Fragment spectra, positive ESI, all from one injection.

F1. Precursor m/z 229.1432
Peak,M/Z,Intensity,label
1,57.034,12,C3H5O+
2,67.055,60,C5H7+
3,71.049,5,C4H7O+
4,81.070,12,C6H9+
5,83.086,7,C6H11+
6,85.065,5,C5H9O+
7,91.054,7,C7H7+
8,93.070,6,C7H9+
9,95.086,10,C7H11+
10,105.070,4,C8H9+
11,109.101,100,C8H13+
12,110.104,5,
13,111.081,5,C7H11O+
14,119.086,11,C9H11+
15,137.096,5,C9H13O+
16,147.117,22,C11H15+
17,155.107,11,C9H15O2+
18,157.101,6,C12H13+
19,165.127,10,C11H17O+
20,173.117,25,C9H17O3+
21,175.112,15,C12H15O+
22,193.122,16,C12H17O2+
23,229.143,48,C12H21O4+ (precursor)
Result: The ion is C12H21O4+. May be an in-source fragment. Retention time: 2.3 min.

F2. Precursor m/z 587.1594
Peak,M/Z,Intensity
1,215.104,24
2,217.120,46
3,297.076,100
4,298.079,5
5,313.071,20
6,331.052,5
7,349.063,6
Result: Unknown. Retention time: 2.3 min.

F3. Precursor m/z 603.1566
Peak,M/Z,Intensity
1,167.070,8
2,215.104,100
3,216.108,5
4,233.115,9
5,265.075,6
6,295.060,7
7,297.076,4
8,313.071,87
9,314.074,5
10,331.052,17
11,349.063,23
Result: No confident match or formula. Retention time: 2.3 min.

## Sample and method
Source given for the study: environmental samples
MS platform: Q Exactive
Preparation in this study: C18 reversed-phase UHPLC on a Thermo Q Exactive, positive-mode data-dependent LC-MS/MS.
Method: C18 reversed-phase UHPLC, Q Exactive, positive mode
Project: EMP 500 Metabolomics
